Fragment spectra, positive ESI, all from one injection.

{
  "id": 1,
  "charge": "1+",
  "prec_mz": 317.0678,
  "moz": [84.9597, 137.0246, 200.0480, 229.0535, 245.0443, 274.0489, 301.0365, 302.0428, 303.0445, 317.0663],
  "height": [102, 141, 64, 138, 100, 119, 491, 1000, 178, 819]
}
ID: Ion formula C16H13O7+; adduct and structure open. RT = 2.8 min

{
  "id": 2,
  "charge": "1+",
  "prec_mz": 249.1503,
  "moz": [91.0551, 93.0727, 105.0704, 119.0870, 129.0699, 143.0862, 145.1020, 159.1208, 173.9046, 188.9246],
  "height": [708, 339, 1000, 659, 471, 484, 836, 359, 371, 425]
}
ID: Ion formula C15H21O3+; adduct and structure open. RT = 2.9 min.
Ranked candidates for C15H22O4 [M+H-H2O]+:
- Cyperanic acid, C=C(C(=O)O)C1CCC2(C)CCC(O)C2(C(C)=O)C1, p=0.30
- none of these, p=0.70

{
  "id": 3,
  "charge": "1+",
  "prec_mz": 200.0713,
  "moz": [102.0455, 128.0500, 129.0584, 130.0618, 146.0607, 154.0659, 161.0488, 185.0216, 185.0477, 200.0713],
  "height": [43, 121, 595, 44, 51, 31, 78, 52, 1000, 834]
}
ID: Ion C12H10NO2+, likely [M+H]+ of C12H9NO2; structure open. RT = 3.1 min.
Ranked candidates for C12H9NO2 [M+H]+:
- Dictamnine, COc1c2ccccc2nc2occc12, p=0.42
- Isodictamnine, Cn1c2ccccc2c(=O)c2ccoc21, p=0.04
- none of these, p=0.54

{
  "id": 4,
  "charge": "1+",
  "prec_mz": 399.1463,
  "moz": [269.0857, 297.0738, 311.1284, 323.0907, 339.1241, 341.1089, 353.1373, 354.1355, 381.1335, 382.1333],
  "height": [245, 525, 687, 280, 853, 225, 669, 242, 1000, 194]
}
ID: Ion C22H23O7+, likely [M+H]+ of C22H22O7; structure open. RT = 3.9 min.
Ranked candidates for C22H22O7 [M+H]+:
- CC(=O)CC1(O)C(=O)c2c(O)cc(C)c3c4c(c(O)c(c23)C1=O)C(C)(C)C(C)O4, p=0.30
- none of these, p=0.70

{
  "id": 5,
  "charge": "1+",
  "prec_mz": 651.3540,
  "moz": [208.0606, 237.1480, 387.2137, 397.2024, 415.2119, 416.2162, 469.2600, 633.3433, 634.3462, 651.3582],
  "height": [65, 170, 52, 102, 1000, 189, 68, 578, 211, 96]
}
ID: Ion C38H51O9+, likely [M+H]+ of C38H50O9; structure open. RT = 4.9 min.
Ranked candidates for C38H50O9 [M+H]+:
- CC(C)C(=O)c1c(O)c(C(C2=C(O)C(C)(C)C(=O)C(C)(C)C2=O)C(C)C)c(O)c2c1OC1=C(C(=O)C(C)(C)C(=O)C1(C)C)C2C(C)C, p=0.46
- CC(C)C(=O)c1c(O)c2c(c3c1OC1(O)C(C(=O)C(C)(C)C(=O)C1(C)C)C3C(C)C)OC1=C(C(=O)C(C)(C)C(=O)C1(C)C)C2C(C)C, p=0.04
- none of these, p=0.50

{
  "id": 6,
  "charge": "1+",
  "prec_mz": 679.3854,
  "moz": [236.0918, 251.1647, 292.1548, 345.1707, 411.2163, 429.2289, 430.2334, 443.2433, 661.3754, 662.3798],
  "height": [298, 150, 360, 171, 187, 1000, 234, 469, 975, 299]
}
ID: Ion C40H55O9+, likely [M+H]+ of C40H54O9; structure open. RT = 5.5 min

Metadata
Acquired on: Maxis II HD Bruker q-TOF
Run type: standard
Study: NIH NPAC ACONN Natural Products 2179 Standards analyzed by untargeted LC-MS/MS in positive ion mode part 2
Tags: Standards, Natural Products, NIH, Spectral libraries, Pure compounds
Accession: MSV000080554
